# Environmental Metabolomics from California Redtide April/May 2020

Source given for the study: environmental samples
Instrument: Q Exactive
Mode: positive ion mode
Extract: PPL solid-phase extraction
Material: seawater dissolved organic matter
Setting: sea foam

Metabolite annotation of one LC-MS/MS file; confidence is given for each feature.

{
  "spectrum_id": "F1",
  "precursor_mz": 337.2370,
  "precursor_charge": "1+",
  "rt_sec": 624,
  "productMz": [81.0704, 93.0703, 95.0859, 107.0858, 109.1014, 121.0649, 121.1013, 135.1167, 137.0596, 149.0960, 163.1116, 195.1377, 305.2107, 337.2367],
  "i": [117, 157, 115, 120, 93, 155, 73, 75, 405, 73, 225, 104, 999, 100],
  "label": ["C6H9+", "C7H9+", "C7H11+", "C8H11+", "C8H13+", "C8H9O+", "", "C10H15+", "C8H9O2+", "C10H13O+", "C11H15O+", "C12H19O2+", "C19H29O3+", "precursor"]
}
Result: Composition C20H33O4+; not identified further. (p = 1.00)

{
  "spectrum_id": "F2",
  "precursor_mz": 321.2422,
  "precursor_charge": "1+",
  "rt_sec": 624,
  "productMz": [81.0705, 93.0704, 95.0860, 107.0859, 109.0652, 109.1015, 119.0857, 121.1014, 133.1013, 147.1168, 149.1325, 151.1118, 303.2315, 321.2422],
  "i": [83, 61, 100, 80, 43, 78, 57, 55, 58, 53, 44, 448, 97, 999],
  "label": ["C6H9+", "C7H9+", "C7H11+", "C8H11+", "C7H9O+", "C8H13+", "C9H11+", "", "", "C11H15+", "C11H17+", "C10H15O+", "C20H31O2+", "precursor"]
}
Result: Ion C20H33O3+, likely [M+H]+ of C20H32O3; structure open. (p = 0.83).
Ranked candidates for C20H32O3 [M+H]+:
11-(3,4-dimethyl-5-propylfuran-2-yl)undec-10-enoic acid, CCCc1oc(C=CCCCCCCCCC(=O)O)c(C)c1C 0.26
6-Oxocativic acid, CC1=CC(=O)C2C(C)(C)CCCC2(C)C1CCC(C)CC(=O)O 0.16
not listed 0.58

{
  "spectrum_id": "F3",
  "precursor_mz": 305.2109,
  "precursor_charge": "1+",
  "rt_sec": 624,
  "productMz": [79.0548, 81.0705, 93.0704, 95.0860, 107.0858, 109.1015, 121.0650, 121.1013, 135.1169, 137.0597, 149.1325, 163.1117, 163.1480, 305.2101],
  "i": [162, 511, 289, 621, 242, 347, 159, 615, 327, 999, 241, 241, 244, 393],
  "label": ["C6H7+", "C6H9+", "C7H9+", "C7H11+", "C8H11+", "C8H13+", "C8H9O+", "", "C10H15+", "C8H9O2+", "C11H17+", "C11H15O+", "C12H19+", "precursor"]
}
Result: Composition C19H29O3+; not identified further. (p = 0.98)

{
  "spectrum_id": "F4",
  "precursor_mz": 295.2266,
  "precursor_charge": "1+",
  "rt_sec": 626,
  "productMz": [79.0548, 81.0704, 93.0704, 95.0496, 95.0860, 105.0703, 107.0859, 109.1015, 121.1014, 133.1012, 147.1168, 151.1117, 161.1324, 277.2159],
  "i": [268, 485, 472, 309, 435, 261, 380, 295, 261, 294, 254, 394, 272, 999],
  "label": ["C6H7+", "C6H9+", "C7H9+", "C6H7O+", "C7H11+", "C8H9+", "C8H11+", "C8H13+", "", "", "C11H15+", "C10H15O+", "C12H17+", "C18H29O2+"]
}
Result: Composition C18H31O3+; not identified further. (p = 1.00)

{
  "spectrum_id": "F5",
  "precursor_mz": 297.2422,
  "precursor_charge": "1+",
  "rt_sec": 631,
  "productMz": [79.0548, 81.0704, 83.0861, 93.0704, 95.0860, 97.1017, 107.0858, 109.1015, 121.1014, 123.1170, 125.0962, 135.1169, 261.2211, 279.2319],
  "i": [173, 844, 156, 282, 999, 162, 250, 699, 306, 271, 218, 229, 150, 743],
  "label": ["C6H7+", "C6H9+", "C6H11+", "C7H9+", "C7H11+", "C7H13+", "C8H11+", "C8H13+", "", "C9H15+", "C8H13O+", "C10H15+", "C18H29O+", "C18H31O2+"]
}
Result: Composition C18H33O3+; not identified further. (p = 1.00)

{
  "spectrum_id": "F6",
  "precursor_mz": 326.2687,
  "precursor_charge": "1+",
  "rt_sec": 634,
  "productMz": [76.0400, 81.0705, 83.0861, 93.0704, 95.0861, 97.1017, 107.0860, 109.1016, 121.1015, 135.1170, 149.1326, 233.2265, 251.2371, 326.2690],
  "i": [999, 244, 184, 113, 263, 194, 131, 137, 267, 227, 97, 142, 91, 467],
  "label": ["C2H6NO2+", "C6H9+", "C6H11+", "C7H9+", "C7H11+", "C7H13+", "C8H11+", "C8H13+", "", "C10H15+", "C11H17+", "C17H29+", "C17H31O+", "precursor"]
}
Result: Composition C19H36NO3+; not identified further. (p = 1.00)

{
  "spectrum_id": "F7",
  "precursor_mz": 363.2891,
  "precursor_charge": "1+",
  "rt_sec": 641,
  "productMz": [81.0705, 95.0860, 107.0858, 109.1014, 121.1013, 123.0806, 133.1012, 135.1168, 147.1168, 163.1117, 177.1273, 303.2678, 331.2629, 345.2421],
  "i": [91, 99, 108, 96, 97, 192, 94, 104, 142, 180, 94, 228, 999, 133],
  "label": ["C6H9+", "C7H11+", "C8H11+", "C8H13+", "", "", "", "C10H15+", "C11H15+", "C11H15O+", "C12H17O+", "C21H35O+", "C22H35O2+", ""]
}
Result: Composition C23H39O3+; not identified further. (p = 1.00)

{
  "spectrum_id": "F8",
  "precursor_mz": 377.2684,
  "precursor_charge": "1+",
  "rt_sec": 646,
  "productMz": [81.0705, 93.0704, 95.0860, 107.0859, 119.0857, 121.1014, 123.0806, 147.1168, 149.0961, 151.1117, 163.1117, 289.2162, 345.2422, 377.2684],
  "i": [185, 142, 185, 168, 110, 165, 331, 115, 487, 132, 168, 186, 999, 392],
  "label": ["C6H9+", "C7H9+", "C7H11+", "C8H11+", "C9H11+", "", "", "C11H15+", "C10H13O+", "C10H15O+", "C11H15O+", "C19H29O2+", "C22H33O3+", "precursor"]
}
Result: Composition C23H37O4+; not identified further. (p = 1.00)

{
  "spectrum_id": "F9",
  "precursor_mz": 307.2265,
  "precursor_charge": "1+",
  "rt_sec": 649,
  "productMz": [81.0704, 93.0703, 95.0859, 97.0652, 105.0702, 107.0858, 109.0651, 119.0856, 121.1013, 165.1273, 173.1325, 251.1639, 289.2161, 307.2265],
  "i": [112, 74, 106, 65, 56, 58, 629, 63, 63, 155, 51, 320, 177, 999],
  "label": ["C6H9+", "C7H9+", "C7H11+", "C6H9O+", "C8H9+", "C8H11+", "C7H9O+", "C9H11+", "", "C11H17O+", "C13H17+", "C15H23O3+", "C19H29O2+", "precursor"]
}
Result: Composition C19H31O3+; not identified further. (p = 1.00)

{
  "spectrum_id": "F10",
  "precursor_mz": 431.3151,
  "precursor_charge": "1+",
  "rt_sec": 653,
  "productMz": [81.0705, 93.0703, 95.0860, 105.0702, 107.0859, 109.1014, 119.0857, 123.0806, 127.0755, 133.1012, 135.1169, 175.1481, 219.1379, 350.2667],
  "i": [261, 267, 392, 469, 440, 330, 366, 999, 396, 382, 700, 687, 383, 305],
  "label": ["C6H9+", "C7H9+", "C7H11+", "C8H9+", "C8H11+", "C8H13+", "C9H11+", "", "C7H11O2+", "", "C10H15+", "C13H19+", "C14H19O2+", ""]
}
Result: Composition C27H43O4+; not identified further. (p = 1.00)

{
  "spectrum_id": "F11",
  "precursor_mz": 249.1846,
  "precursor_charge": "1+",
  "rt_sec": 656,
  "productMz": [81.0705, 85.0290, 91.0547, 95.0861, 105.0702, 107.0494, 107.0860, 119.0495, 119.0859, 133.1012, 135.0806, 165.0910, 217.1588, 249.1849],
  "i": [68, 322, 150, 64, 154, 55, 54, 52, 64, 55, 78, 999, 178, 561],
  "label": ["C6H9+", "C4H5O2+", "C7H7+", "C7H11+", "C8H9+", "C7H7O+", "C8H11+", "C8H7O+", "C9H11+", "", "C9H11O+", "C10H13O2+", "C15H21O+", "precursor"]
}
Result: Composition C16H25O2+; not identified further. (p = 1.00)

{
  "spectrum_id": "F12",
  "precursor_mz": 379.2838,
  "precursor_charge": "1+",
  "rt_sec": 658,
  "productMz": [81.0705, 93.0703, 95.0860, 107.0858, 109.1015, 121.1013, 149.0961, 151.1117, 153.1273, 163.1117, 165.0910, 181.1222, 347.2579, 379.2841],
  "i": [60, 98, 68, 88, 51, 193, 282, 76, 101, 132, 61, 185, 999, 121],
  "label": ["C6H9+", "C7H9+", "C7H11+", "C8H11+", "C8H13+", "", "C10H13O+", "C10H15O+", "C10H17O+", "C11H15O+", "C10H13O2+", "C11H17O2+", "C22H35O3+", "precursor"]
}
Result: Composition C23H39O4+; not identified further. (p = 0.99)
